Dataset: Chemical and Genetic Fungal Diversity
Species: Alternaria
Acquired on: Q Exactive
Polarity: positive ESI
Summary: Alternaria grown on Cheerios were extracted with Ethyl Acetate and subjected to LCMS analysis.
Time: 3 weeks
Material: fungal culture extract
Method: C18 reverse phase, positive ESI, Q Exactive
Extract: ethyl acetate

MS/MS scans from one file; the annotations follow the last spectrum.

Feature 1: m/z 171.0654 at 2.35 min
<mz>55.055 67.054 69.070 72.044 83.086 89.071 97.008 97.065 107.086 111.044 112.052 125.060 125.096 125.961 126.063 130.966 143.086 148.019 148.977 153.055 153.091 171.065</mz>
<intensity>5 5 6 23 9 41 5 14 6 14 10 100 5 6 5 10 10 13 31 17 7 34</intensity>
<ion>"C4H7+" "C5H7+" "C5H9+" "" "C6H11+ (C2O4 lost)" "" "" "C6H9O+ (C2H2O3 lost)" "" "C6H7O2+ (C2H4O2 lost)" "" "C7H9O2+ (CH2O2 lost)" "" "" "" "" "" "" "" "C8H9O3+ (H2O lost)" "" "C8H11O4+ (precursor)"</ion>
Feature 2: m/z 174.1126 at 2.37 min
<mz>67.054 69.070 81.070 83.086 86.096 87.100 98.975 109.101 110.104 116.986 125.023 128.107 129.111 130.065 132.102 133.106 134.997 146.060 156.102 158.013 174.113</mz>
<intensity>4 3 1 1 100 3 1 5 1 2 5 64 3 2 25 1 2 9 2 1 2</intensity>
<ion>"" "" "" "" "C5H12N+ (C3H4O3 lost)" "" "" "" "" "" "" "C7H14NO+ (CH2O2 lost)" "" "" "C6H14NO2+ (C2H2O lost)" "" "" "" "C8H14NO2+ (H2O lost)" "" "C8H16NO3+ (precursor)"</ion>
Feature 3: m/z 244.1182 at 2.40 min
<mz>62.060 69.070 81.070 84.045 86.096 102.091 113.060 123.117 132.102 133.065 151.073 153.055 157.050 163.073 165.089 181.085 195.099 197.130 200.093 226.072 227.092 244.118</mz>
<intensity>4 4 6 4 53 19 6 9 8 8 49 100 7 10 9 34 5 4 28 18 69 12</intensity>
<ion>"" "" "C6H9+" "" "" "" "C6H9O2+" "C9H15+" "" "C9H9O+" "" "C8H9O3+ (C3H9NO2 lost)" "C7H9O4+ (C4H9NO lost)" "" "" "C10H13O3+ (CH5NO2 lost)" "" "" "" "" "C11H15O5+ (NH3 lost)" "C11H18NO5+ (precursor)"</ion>
Feature 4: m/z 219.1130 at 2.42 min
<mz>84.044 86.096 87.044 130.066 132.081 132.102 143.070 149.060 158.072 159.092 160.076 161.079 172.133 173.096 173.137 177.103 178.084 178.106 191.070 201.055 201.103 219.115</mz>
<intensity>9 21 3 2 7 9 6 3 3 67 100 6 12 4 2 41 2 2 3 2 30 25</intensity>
<ion>"" "" "" "" "C9H10N+ (C3H5NO2 lost)" "" "" "" "" "C10H11N2+ (C2H4O2 lost)" "C10H10NO+ (C2H5NO lost)" "" "" "" "" "C10H13N2O+ (C2H2O lost)" "" "" "" "" "C12H13N2O+ (H2O lost)" "C12H15N2O2+ (precursor)"</ion>
Feature 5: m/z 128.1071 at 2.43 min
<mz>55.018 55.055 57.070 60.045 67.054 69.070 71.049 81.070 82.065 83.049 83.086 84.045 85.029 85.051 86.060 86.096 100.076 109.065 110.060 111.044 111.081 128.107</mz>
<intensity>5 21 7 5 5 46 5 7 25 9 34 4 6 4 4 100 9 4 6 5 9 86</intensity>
<ion>"C3H3O+ (C4H11N lost)" "C4H7+ (C3H7NO lost)" "C4H9+ (C3H5NO lost)" "C2H6NO+ (C5H8 lost)" "C5H7+ (C2H7NO lost)" "C5H9+ (C2H5NO lost)" "C4H7O+ (C3H7N lost)" "C6H9+ (CH5NO lost)" "C5H8N+ (C2H6O lost)" "C5H7O+ (C2H7N lost)" "C6H11+ (CH3NO lost)" "C4H6NO+ (C3H8 lost)" "" "" "C4H8NO+ (C3H6 lost)" "C5H12N+ (C2H2O lost)" "C5H10NO+ (C2H4 lost)" "" "" "" "C7H11O+ (NH3 lost)" "C7H14NO+ (precursor)"</ion>
Feature 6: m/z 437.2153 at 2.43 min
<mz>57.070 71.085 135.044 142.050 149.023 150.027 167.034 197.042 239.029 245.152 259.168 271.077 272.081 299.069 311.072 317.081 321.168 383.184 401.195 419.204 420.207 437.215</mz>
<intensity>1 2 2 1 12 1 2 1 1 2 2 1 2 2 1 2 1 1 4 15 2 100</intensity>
<ion>"C4H9+" "C5H11+" "C8H7O2+" "" "C8H5O3+" "" "C8H7O4+" "C7H10NaO5+" "" "C14H22NaO2+" "C15H24NaO2+" "" "" "" "" "" "C16H26NaO5+" "" "" "C21H32NaO7+ (H2O lost)" "" "C21H34NaO8+ (precursor)"</ion>
Feature 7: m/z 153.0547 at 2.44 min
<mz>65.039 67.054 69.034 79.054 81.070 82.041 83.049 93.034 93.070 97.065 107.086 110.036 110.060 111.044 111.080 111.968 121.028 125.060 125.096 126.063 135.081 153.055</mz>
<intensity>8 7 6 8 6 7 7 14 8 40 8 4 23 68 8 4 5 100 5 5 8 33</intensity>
<ion>"C5H5+ (C3H4O3 lost)" "C5H7+ (C3H2O3 lost)" "C4H5O+ (C4H4O2 lost)" "C6H7+ (C2H2O3 lost)" "C6H9+ (C2O3 lost)" "" "C5H7O+ (C3H2O2 lost)" "C6H5O+ (C2H4O2 lost)" "" "C6H9O+ (C2O2 lost)" "" "" "" "C6H7O2+ (C2H2O lost)" "" "" "C7H5O2+ (CH4O lost)" "C7H9O2+ (CO lost)" "" "" "" "C8H9O3+ (precursor)"</ion>
Feature 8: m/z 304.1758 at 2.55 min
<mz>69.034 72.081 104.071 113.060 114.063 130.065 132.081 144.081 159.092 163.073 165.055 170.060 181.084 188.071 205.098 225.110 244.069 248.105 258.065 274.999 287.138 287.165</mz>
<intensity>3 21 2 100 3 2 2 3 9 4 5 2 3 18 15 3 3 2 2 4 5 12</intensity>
<ion>"" "" "" "C6H9O2+" "" "" "" "" "" "" "C9H9O3+" "" "" "C11H10NO2+" "" "" "" "" "" "" "" ""</ion>
Feature 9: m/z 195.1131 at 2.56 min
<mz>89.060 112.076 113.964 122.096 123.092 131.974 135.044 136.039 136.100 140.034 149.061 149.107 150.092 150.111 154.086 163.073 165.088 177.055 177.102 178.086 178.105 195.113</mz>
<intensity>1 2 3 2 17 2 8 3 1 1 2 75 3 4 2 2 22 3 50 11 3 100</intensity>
<ion>"" "" "" "" "C7H11N2+ (C3H4O2 lost)" "" "C8H7O2+ (C2H8N2 lost)" "C7H6NO2+ (C3H9N lost)" "" "" "" "C9H13N2+ (CH2O2 lost)" "" "" "" "" "" "" "C10H13N2O+ (H2O lost)" "C10H12NO2+ (NH3 lost)" "" "C10H15N2O2+ (precursor)"</ion>
Feature 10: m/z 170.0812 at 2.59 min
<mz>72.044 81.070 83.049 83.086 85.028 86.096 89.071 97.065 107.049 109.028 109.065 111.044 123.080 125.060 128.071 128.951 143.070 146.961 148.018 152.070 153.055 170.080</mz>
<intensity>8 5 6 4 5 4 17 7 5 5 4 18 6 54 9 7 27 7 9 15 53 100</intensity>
<ion>"C3H6NO+ (C5H6O2 lost)" "C6H9+ (C2H3NO3 lost)" "C5H7O+ (C3H5NO2 lost)" "C6H11+ (C2HNO3 lost)" "C4H5O2+ (C4H7NO lost)" "C5H12N+ (C3O3 lost)" "" "C6H9O+ (C2H3NO2 lost)" "C7H7O+ (CH5NO2 lost)" "C6H5O2+ (C2H7NO lost)" "C7H9O+ (CH3NO2 lost)" "C6H7O2+ (C2H5NO lost)" "" "C7H9O2+ (CH3NO lost)" "C6H10NO2+ (C2H2O lost)" "" "C7H11O3+ (HCN lost)" "" "" "C8H10NO2+ (H2O lost)" "C8H9O3+ (NH3 lost)" "C8H12NO3+ (precursor)"</ion>
Feature 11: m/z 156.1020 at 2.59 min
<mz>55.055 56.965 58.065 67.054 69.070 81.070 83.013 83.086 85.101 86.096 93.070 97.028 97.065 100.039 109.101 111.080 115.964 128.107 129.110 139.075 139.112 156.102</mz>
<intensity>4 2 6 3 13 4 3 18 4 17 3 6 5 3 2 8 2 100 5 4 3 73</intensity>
<ion>"" "" "C3H8N+ (C5H6O2 lost)" "" "C5H9+ (C3H5NO2 lost)" "" "" "C6H11+ (C2H3NO2 lost)" "C6H13+ (C2HNO2 lost)" "C5H12N+ (C3H2O2 lost)" "" "C5H5O2+ (C3H9N lost)" "C6H9O+ (C2H5NO lost)" "" "" "C7H11O+ (CH3NO lost)" "" "C7H14NO+ (CO lost)" "" "" "" "C8H14NO2+ (precursor)"</ion>
Feature 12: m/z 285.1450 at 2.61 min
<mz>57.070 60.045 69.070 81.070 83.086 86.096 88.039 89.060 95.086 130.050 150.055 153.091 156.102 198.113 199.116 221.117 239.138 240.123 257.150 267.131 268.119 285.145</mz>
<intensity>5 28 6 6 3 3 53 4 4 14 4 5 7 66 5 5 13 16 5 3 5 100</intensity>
<ion>"C4H9+" "C2H6NO+" "C5H9+" "C6H9+" "C6H11+" "C5H12N+" "C3H6NO2+" "C4H9O2+" "C7H11+" "C5H8NO3+" "C8H8NO2+" "C9H13O2+" "C8H14NO2+" "C10H16NO3+ (C3H5NO2 lost)" "" "" "C12H19N2O3+ (CH2O2 lost)" "C12H18NO4+ (CH3NO lost)" "C12H21N2O4+ (CO lost)" "" "C13H18NO5+ (NH3 lost)" "C13H21N2O5+ (precursor)"</ion>
Feature 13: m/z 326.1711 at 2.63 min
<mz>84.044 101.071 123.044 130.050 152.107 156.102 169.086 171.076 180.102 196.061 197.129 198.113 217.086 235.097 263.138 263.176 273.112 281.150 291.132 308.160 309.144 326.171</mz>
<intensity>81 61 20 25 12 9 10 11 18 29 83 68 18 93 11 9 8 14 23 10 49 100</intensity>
<ion>"C4H6NO+" "C4H9N2O+" "C7H7O2+" "C5H8NO3+" "C9H14NO+" "C8H14NO2+" "C9H13O3+" "C7H11N2O3+" "C10H14NO2+" "C9H10NO4+" "C10H17N2O2+" "C10H16NO3+" "C13H13O3+" "C13H15O4+ (C2H9N3O lost)" "C14H19N2O3+ (CH5NO2 lost)" "" "" "C14H21N2O4+ (CH3NO lost)" "" "C15H22N3O4+ (H2O lost)" "C15H21N2O5+ (NH3 lost)" "C15H24N3O5+ (precursor)"</ion>
Feature 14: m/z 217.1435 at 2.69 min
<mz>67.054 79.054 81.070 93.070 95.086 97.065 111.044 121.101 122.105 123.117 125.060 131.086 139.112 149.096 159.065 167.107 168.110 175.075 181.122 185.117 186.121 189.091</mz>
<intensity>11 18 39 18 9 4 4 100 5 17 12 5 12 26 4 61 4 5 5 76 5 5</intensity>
<ion>"C5H7+" "C6H7+" "C6H9+" "C7H9+" "C7H11+" "C6H9O+" "C6H7O2+" "C9H13+ (C2H8O4 lost)" "" "C9H15+ (C2H6O4 lost)" "" "C10H11+ (CH10O4 lost)" "C9H15O+ (C2H6O3 lost)" "C10H13O+ (CH8O3 lost)" "C7H11O4+ (C4H10 lost)" "C10H15O2+ (CH6O2 lost)" "" "" "C11H17O2+ (2 H2O lost)" "C10H17O3+ (CH4O lost)" "" ""</ion>
Feature 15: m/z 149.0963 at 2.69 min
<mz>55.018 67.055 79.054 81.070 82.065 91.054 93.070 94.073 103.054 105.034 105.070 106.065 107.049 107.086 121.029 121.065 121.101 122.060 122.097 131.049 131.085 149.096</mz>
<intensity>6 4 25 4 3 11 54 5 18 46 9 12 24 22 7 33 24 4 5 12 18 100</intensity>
<ion>"C3H3O+ (C7H10 lost)" "C5H7+ (C5H6O lost)" "C6H7+ (C4H6O lost)" "C6H9+ (C4H4O lost)" "" "C7H7+ (C3H6O lost)" "C7H9+ (C3H4O lost)" "" "C8H7+ (C2H6O lost)" "C7H5O+ (C3H8 lost)" "C8H9+ (C2H4O lost)" "" "C7H7O+ (C3H6 lost)" "C8H11+ (C2H2O lost)" "" "C8H9O+ (C2H4 lost)" "C9H13+ (CO lost)" "" "" "" "C10H11+ (H2O lost)" "C10H13O+ (precursor)"</ion>
Feature 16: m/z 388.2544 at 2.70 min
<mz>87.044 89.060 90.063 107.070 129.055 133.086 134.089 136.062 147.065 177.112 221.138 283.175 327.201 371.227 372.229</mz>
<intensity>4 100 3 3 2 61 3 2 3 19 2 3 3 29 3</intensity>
<ion>"" "C4H9O2+" "" "" "" "C6H13O3+" "" "" "" "C8H17O4+" "" "" "" "C16H35O9+ (NH3 lost)" ""</ion>
Feature 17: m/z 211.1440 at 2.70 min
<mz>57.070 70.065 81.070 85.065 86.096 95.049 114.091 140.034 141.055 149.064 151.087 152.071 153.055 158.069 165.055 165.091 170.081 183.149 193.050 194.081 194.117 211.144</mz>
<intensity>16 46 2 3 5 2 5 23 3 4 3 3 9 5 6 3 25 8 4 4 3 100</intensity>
<ion>"C4H9+" "C4H8N+" "C6H9+" "C5H9O+" "C5H12N+" "C6H7O+" "C6H12NO+ (C5H7NO lost)" "" "" "" "C8H11N2O+ (C3H8O lost)" "C8H10NO2+ (C3H9N lost)" "" "" "" "C10H13O2+ (CH6N2 lost)" "" "C10H19N2O+ (CO lost)" "" "" "C11H16NO2+ (NH3 lost)" "C11H19N2O2+ (precursor)"</ion>
Feature 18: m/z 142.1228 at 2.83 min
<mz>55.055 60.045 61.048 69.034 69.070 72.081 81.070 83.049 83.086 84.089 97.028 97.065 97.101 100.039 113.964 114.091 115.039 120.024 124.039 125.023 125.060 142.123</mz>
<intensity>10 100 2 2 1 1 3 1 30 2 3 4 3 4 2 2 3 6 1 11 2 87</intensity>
<ion>"C4H7+ (C4H9NO lost)" "C2H6NO+ (C6H10 lost)" "" "" "" "" "" "" "C6H11+ (C2H5NO lost)" "" "" "" "" "" "" "" "" "" "" "" "" "C8H16NO+ (precursor)"</ion>
Feature 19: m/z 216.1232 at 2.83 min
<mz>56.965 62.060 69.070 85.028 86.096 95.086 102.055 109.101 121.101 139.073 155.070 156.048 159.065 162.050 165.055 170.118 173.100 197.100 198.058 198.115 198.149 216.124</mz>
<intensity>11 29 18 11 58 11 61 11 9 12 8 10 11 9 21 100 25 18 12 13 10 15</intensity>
<ion>"" "C2H8NO+" "C5H9+" "C4H5O2+" "C5H12N+" "C7H11+" "C4H8NO2+" "C8H13+" "C9H13+ (CH5NO4 lost)" "" "C8H11O3+ (C2H7NO lost)" "" "C7H11O4+ (C3H7N lost)" "" "" "C9H16NO2+ (CH2O2 lost)" "" "" "" "" "" "C10H18NO4+ (precursor)"</ion>
Feature 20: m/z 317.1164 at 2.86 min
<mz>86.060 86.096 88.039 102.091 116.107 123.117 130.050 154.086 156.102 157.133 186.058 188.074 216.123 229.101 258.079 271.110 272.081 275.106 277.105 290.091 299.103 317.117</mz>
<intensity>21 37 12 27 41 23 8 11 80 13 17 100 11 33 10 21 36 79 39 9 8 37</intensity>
<ion>"C4H8NO+" "C5H12N+" "C3H6NO2+" "C5H12NO+" "C6H14NO+" "C9H15+" "C5H8NO3+" "C8H12NO2+" "C8H14NO2+" "C8H17N2O+" "C8H12NO2S+" "C8H14NO2S+" "C10H18NO4+" "C10H17N2O2S+ (C3H4O3 lost)" "C11H16NO4S+ (C2H5NO lost)" "" "" "C11H19N2O4S+ (C2H2O lost)" "" "" "" "C13H21N2O5S+ (precursor)"</ion>
Feature 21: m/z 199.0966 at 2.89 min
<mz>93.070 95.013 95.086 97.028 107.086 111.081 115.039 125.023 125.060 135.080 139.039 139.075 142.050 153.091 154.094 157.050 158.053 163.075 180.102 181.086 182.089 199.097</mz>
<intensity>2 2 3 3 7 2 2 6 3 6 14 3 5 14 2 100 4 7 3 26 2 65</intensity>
<ion>"C7H9+" "" "" "C5H5O2+" "C8H11+ (C2H4O4 lost)" "" "" "" "C7H9O2+ (C3H6O2 lost)" "C9H11O+ (CH2O2 + H2O lost)" "C7H7O3+ (C3H8O lost)" "C8H11O2+ (C2H4O2 lost)" "" "C9H13O2+ (CH2O2 lost)" "" "C7H9O4+ (C3H6 lost)" "" "C10H11O2+ (2 H2O lost)" "" "C10H13O3+ (H2O lost)" "" "C10H15O4+ (precursor)"</ion>
Feature 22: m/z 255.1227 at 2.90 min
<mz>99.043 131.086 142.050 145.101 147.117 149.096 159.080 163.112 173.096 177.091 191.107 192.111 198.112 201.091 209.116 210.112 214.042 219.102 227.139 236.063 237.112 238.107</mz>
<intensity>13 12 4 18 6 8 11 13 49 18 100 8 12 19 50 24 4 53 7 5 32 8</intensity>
<ion>"" "C10H11+" "" "C11H13+" "C11H15+" "C10H13O+" "C11H11O+ (C2H8O4 lost)" "C11H15O+ (C2H4O4 lost)" "C12H13O+ (CH6O4 lost)" "C11H13O2+ (C2H6O3 lost)" "C12H15O2+ (CH2O2 + H2O lost)" "" "" "C13H13O2+ (3 H2O lost)" "C12H17O3+ (CH2O2 lost)" "" "" "C13H15O3+ (2 H2O lost)" "" "" "C13H17O4+ (H2O lost)" ""</ion>
Feature 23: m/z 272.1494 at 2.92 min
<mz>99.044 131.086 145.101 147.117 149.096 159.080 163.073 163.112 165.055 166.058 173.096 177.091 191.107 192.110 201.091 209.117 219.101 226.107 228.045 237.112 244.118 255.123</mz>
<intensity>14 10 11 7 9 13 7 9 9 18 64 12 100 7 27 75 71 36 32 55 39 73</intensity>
<ion>"C5H7O2+" "C10H11+" "C11H13+" "C11H15+" "C10H13O+" "C11H11O+" "" "C11H15O+" "" "" "C12H13O+ (CH9NO4 lost)" "C11H13O2+ (C2H9NO3 lost)" "C12H15O2+ (CH7NO3 lost)" "" "C13H13O2+ (H9NO3 lost)" "C12H17O3+ (CH5NO2 lost)" "C13H15O3+ (2 H2O + NH3 lost)" "C11H16NO4+ (C2H6O lost)" "" "C13H17O4+ (H2O + NH3 lost)" "C11H18NO5+ (C2H4 lost)" "C13H19O5+ (NH3 lost)"</ion>
Feature 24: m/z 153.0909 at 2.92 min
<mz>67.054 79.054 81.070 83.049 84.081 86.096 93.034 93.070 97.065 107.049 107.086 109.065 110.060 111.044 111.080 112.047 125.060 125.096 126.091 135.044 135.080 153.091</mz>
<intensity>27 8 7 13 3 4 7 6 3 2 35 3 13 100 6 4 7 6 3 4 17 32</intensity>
<ion>"C5H7+ (C4H6O2 lost)" "C6H7+ (C3H6O2 lost)" "C6H9+ (C3H4O2 lost)" "C5H7O+ (C4H6O lost)" "" "" "C6H5O+ (C3H8O lost)" "C7H9+ (C2H4O2 lost)" "" "" "C8H11+ (CH2O2 lost)" "" "" "C6H7O2+ (C3H6 lost)" "C7H11O+ (C2H2O lost)" "" "C7H9O2+ (C2H4 lost)" "C8H13O+ (CO lost)" "" "" "C9H11O+ (H2O lost)" "C9H13O2+ (precursor)"</ion>
Feature 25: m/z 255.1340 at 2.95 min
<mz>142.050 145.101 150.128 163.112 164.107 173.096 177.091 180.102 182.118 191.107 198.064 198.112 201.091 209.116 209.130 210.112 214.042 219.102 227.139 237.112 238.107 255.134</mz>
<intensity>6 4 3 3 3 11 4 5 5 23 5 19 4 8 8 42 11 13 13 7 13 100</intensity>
<ion>"C6H8NO3+" "C11H13+" "C10H16N+" "C11H15O+ (CH4N2O3 lost)" "C10H14NO+ (C2H5NO3 lost)" "" "C11H13O2+ (CH6N2O2 lost)" "C10H14NO2+ (C2H5NO2 lost)" "C10H16NO2+ (C2H3NO2 lost)" "" "C8H10N2O4+•" "C10H16NO3+ (C2H3NO lost)" "" "" "" "C11H16NO3+ (CH3NO lost)" "" "" "C11H19N2O3+ (CO lost)" "" "C12H16NO4+ (NH3 lost)" "C12H19N2O4+ (precursor)"</ion>

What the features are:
1 (171.0654): C8H11O4+; most likely C8H10O4 as [M+H]+. No structure assigned. Estimated probability 0.99.
Possible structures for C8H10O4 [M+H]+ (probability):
- Penicillic acid, C=C(C)C(=O)C(=CC(=O)O)OC (0.15)
- 5-hydroxy-4-methoxy-5-prop-1-en-2-ylfuran-2-one, C=C(C)C1(O)OC(=O)C=C1OC (0.06)
- something else (0.79)
2 (174.1126): C8H15NO3, seen as [M+H]+. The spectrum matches N-acetyl-l-leucine, CC(=O)NC(CC(C)C)C(=O)O (MSI level 2). Alternative with the same formula: N-Acetyl-D-allo-isoleucine (CCC(C)C(N=C(C)O)C(=O)O).
3 (244.1182): Composition C11H18NO5+; not identified further.
4 (219.1130): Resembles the [M+H]+ spectrum of C5:0 Serotonin (CCCCC(=O)NCCc1c[nH]c2ccc(O)cc12, m/z 261.1598); the precursor differs by -C3H6. Likely C12H14N2O2, observed as [M+H]+. The scaffold is a hypothesis.
5 (128.1071): Composition C7H14NO+; not identified further.
Possible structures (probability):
- 3-Amino-5-methylhexanoic acid, CC(C)CC(N)CC(=O)O as [M+H-H2O]+ (0.24)
- 4-butylazetidin-2-one, CCCCC1CC(=O)N1 as [M+H]+ (0.05)
- 3-Amino-4-methylhexanoic acid, CCC(C)C(N)CC(=O)O as [M+H-H2O]+ (0.04)
- 4-(2-methylpropyl)azetidin-2-one, CC(C)CC1CC(=O)N1 as [M+H]+ (0.03)
- something else (0.64)
6 (437.2153): C21H34NaO8+; most likely C21H34O8 as [M+Na]+. No structure assigned.
7 (153.0547): Composition C8H9O3+; not identified further.
8 (304.1758): Composition C14H26NO6+; not identified further.
9 (195.1131): Composition C10H15N2O2+; not identified further.
Possible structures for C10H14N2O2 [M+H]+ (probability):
- 3-ethyl-4-(1H-imidazol-5-ylmethyl)oxolan-2-one, CCC1C(=O)OCC1Cc1cnc[nH]1 (0.11)
- Laccarin, CC(O)=C1C(O)=NC2C1=NCCC2C (0.07)
- 3-(4,5,6,7-tetrahydro-1H-benzimidazol-2-yl)propanoic acid, O=C(O)CCc1nc2c([nH]1)CCCC2 (0.04)
- something else (0.78)
10 (170.0812): Composition C8H12NO3+; not identified further. Estimated probability 0.97.
11 (156.1020): Composition C8H14NO2+; not identified further.
12 (285.1450): Composition C13H21N2O5+; not identified further. Likely class: Carboxylic acids and derivatives. Estimated probability 0.99.
13 (326.1711): Composition C15H24N3O5+; not identified further. Estimated probability 0.97.
14 (217.1435): C11H21O4+; most likely C11H20O4 as [M+H]+. No structure assigned.
15 (149.0963): Composition C10H13O+; not identified further. Estimated probability 1.00.
16 (388.2544): C16H34O9, seen as [M+NH4]+; assigned to Octaethylene glycol, OCCOCCOCCOCCOCCOCCOCCOCCO. Estimated probability 0.91.
Possible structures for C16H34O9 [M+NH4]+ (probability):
- Octaethylene glycol, OCCOCCOCCOCCOCCOCCOCCOCCO (0.91)
- something else (0.09)
17 (211.1440): C11H19N2O2+; most likely C11H18N2O2 as [M+H]+. No structure assigned. Estimated probability 0.92.
Possible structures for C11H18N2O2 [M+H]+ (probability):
- Cyclo(proline-leucine), CC(C)CC1NC(=O)C2CCCN2C1=O (0.12)
- something else (0.88)
18 (142.1228): C8H16NO+; most likely C8H15NO as [M+H]+. No structure assigned.
Possible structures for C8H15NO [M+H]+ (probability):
- N-Cyclohexylacetamide, CC(=O)NC1CCCCC1 (0.47)
- something else (0.53)
19 (216.1232): C10H18NO4+; most likely C10H17NO4 as [M+H]+. No structure assigned. Estimated probability 0.96.
20 (317.1164): C13H21N2O5S+; most likely C13H20N2O5S as [M+H]+. No structure assigned. Likely class: Carboxylic acids and derivatives.
21 (199.0966): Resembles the [M+H]+ spectrum of Frequentin (CCCC=CC=CC1CC(O)C(O)C(=O)C1C=O, m/z 253.1434); the precursor differs by -C4H6. Ion C10H15O4+, neutral C10H14O4. The formula is firmer than the structure.
22 (255.1227): Composition C13H19O5+; not identified further. Estimated probability 1.00. Co-elutes with 23, which gives this ion as a fragment: possibly formed in the source.
23 (272.1494): Composition C13H22NO5+; not identified further. Estimated probability 1.00.
24 (153.0909): Composition C9H13O2+; not identified further.
25 (255.1340): C12H19N2O4+; most likely C12H18N2O4 as [M+H]+. No structure assigned.
